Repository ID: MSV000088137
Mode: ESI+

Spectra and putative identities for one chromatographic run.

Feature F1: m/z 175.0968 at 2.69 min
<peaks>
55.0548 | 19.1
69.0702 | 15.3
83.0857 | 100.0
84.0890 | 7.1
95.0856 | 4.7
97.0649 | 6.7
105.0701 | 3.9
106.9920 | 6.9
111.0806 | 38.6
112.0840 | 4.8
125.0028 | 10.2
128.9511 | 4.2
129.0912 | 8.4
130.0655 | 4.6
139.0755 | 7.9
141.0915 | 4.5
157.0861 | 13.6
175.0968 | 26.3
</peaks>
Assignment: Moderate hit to Suberic acid, O=C(O)CCCCCCC(=O)O; C8H14O4 as [M+H]+. The formula is firmer than the structure. Lipid shorthand: FA 8:1;O2. Class: Fatty Acyls.

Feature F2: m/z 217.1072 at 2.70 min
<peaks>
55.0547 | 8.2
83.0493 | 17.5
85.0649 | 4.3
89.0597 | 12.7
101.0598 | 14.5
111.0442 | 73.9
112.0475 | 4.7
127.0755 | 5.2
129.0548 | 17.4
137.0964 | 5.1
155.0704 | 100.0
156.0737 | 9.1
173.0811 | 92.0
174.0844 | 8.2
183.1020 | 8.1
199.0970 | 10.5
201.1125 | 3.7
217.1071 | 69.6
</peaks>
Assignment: Fragments: 173.0811 C8H13O4+, 155.0704 C8H11O3+, 129.0548 C6H9O3+, 111.0442 C6H7O2+, 101.0598 C5H9O2+, 83.0493 C5H7O+. Composition C10H17O5+; not identified further.

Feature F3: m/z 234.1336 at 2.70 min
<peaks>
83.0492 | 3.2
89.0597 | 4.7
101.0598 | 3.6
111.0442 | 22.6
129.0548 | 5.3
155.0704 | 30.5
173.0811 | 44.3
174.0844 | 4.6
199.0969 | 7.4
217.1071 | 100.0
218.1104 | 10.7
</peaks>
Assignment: Main product ions: 217.1071 C10H17O5+, 173.0811 C8H13O4+. Composition C10H20NO5+; not identified further.

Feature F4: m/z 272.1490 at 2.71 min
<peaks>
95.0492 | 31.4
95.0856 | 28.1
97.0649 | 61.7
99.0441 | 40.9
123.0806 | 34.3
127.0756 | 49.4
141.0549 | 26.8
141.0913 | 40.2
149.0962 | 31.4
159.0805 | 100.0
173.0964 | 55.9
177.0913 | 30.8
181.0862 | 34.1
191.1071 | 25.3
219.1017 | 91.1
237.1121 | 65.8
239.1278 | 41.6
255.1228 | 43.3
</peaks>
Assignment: Ion C13H22NO5+, likely [M+NH4]+ of C13H18O5; structure open.

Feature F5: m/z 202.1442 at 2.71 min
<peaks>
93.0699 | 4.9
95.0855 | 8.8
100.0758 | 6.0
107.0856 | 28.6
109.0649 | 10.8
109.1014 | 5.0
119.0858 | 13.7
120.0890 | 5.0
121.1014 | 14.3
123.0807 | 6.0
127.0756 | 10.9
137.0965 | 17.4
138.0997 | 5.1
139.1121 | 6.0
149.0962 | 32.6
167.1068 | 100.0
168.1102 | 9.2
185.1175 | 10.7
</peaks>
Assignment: Composition C10H20NO3+; not identified further.

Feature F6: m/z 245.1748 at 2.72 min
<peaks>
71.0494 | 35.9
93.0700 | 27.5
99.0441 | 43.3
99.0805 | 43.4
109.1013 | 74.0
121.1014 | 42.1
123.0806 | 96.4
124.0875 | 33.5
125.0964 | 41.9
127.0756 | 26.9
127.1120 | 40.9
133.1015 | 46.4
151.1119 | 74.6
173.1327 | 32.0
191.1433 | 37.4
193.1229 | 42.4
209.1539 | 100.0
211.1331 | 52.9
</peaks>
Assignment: Ion C13H25O4+, likely [M+H]+ of C13H24O4; structure open.

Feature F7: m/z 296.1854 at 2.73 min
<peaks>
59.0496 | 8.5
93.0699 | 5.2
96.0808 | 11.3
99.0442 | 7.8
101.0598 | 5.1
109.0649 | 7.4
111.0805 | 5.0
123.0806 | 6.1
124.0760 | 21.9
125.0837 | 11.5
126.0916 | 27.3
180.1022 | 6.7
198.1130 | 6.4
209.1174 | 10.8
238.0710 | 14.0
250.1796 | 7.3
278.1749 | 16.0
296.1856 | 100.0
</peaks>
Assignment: Fragments: 278.1749 C16H24NO3+, 209.1174 C12H17O3+, 126.0916 C7H12NO+, 124.0760 C7H10NO+, 96.0808 C6H10N+, 59.0496 C3H7O+. Composition C16H26NO4+; not identified further.

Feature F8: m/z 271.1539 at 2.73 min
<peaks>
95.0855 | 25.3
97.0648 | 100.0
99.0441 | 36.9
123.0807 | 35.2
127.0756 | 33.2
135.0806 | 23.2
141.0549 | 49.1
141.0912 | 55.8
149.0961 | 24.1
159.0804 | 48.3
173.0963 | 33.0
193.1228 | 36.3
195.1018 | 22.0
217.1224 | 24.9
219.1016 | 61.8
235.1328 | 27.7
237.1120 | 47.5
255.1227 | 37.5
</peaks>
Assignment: Composition C14H23O5+; not identified further.

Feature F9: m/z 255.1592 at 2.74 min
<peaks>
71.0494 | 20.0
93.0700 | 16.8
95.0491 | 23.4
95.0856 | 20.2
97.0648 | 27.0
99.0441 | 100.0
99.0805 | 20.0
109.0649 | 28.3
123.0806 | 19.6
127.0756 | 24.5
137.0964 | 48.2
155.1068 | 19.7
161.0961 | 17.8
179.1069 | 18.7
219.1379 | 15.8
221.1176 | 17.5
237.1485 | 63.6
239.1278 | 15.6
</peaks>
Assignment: Composition C14H23O4+; not identified further.

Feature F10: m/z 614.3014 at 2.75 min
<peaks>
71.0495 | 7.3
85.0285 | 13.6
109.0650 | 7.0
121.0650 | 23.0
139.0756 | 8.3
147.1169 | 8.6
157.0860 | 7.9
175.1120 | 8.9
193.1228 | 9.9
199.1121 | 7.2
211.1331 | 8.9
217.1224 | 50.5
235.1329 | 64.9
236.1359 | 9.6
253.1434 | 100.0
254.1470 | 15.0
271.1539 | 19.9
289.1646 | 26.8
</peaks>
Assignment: Fragment formulas: 289.1646 C14H25O6+, 271.1539 C14H23O5+, 253.1434 C14H21O4+, 235.1329 C14H19O3+, 217.1224 C14H17O2+, 121.0650 C8H9O+. Ion C26H48NO15+, likely [M+NH4]+ of C26H44O15; structure open. Likely class: Fatty Acyls.

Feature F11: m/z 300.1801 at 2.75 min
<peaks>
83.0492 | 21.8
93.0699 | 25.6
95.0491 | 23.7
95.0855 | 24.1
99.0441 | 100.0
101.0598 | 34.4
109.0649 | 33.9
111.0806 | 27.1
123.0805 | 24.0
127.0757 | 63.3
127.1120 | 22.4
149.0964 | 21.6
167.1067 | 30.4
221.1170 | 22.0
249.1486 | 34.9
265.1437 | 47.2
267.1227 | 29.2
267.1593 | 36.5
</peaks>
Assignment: Peaks explained: 265.1437 C15H21O4+, 167.1067 C10H15O2+, 127.0757 C7H11O2+, 109.0649 C7H9O+, 101.0598 C5H9O2+, 99.0441 C5H7O2+. Ion formula probably C15H26NO5+.

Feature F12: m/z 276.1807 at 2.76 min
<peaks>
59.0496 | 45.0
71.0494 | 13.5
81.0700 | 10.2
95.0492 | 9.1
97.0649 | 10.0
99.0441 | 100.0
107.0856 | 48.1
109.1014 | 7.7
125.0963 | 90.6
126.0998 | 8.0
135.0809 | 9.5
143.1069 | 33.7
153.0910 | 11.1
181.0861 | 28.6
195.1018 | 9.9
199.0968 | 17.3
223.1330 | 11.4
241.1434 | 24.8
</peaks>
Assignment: Peaks explained: 125.0963 C8H13O+, 107.0856 C8H11+, 99.0441 C5H7O2+. Ion C13H26NO5+, likely [M+NH4]+ of C13H22O5; structure open.

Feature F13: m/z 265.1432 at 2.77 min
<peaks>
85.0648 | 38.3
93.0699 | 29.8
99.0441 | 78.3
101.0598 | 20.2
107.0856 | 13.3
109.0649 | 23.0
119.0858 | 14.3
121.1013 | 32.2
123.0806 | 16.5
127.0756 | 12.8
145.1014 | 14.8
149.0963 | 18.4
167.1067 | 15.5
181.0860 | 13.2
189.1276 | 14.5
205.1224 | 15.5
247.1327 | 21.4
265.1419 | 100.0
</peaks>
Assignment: No annotation.

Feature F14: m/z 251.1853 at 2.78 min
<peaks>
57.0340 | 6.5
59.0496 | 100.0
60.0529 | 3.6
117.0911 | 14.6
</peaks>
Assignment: Assigned ions: 117.0911 C6H13O2+, 59.0496 C3H7O+, 57.0340 C3H5O+. Ion C12H27O5+, likely [M+H]+ of C12H26O5; structure open. Likely class: Organooxygen compounds.
Ranked candidates for C12H26O5 [M+H]+: Tetrapropylene glycol, CC(O)COC(C)COC(C)COC(C)CO 48%; CC(O)COCC(C)OC(C)COCC(C)O 5%; 1-[2-[2-(2-hydroxypropoxy)propoxy]propoxy]propan-2-ol, CC(O)COCC(C)OCC(C)OCC(C)O 4%; CC(O)COC(C)COCC(C)OCC(C)O 4%; other 39%

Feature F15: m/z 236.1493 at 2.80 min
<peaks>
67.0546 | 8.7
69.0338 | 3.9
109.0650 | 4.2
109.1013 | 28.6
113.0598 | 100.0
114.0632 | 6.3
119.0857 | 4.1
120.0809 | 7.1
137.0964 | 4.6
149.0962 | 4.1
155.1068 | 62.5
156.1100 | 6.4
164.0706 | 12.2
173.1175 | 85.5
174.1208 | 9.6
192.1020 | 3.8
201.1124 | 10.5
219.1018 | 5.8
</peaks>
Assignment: Main product ions: 173.1175 C9H17O3+, 155.1068 C9H15O2+, 113.0598 C6H9O2+, 109.1013 C8H13+. Ion C10H22NO5+, likely [M+NH4]+ of C10H18O5; structure open.
Ranked candidates for C10H18O5 [M+NH4]+: 2-Hydroxydecanedioic acid, O=C(O)CCCCCCCC(O)C(=O)O 32%; other 68%

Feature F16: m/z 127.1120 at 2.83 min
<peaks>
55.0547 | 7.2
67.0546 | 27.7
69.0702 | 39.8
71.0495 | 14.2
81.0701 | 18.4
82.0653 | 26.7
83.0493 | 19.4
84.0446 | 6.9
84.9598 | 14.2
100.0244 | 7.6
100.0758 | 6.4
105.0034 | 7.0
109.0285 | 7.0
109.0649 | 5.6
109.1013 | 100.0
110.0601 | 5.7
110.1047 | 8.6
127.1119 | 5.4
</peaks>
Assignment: Fragments: 109.1013 C8H13+, 83.0493 C5H7O+, 69.0702 C5H9+, 67.0546 C5H7+. Composition C8H15O+; not identified further.
Ranked candidates for C8H14O [M+H]+: sulcatone, CC(=O)CCC=C(C)C 32%; 5-Octen-2-one, CCC=CCCC(C)=O 5%; 5-Methyl-5-hepten-2-one, CC=C(C)CCC(C)=O 5%; other 58%

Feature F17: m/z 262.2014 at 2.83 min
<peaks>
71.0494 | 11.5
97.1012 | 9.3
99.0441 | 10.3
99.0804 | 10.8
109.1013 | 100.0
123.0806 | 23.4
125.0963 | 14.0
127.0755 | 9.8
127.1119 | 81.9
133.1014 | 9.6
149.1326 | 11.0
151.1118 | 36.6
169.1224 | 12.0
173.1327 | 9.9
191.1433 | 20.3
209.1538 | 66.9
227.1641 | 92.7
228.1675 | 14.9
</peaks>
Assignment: Ion C13H28NO4+, likely [M+NH4]+ of C13H24O4; structure open.
Ranked candidates for C13H24O4 [M+NH4]+: CC(=O)CCC(O)C1(C)CCC(C(C)(C)O)O1 11%; other 89%

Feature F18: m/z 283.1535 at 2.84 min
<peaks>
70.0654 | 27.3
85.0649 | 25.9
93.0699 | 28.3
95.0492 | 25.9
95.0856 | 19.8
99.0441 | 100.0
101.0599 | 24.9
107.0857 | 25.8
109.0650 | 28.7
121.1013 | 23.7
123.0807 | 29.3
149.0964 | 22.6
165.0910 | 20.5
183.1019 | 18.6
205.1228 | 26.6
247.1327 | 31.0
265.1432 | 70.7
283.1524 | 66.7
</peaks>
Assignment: Not annotated.

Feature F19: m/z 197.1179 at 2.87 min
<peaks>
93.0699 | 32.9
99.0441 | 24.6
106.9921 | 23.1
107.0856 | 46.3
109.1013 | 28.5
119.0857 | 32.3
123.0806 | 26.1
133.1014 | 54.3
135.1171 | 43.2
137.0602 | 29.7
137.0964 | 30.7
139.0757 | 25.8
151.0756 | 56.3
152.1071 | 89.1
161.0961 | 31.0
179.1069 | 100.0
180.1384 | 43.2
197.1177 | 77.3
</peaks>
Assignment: Fragments: 179.1069 C11H15O2+, 151.0756 C9H11O2+. Composition C11H17O3+; not identified further.
Ranked candidates for C11H16O3 [M+H]+: Loliolide, CC1(C)CC(O)CC2(C)OC(=O)C=C12 19%; other 81%

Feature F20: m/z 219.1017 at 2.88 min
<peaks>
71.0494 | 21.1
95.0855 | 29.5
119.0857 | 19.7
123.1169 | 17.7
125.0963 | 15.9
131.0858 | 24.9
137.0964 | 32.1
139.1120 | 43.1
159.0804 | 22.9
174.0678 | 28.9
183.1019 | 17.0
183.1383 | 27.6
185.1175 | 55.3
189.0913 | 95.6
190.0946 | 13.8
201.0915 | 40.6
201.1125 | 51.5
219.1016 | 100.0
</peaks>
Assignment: Composition C13H15O3+; not identified further.
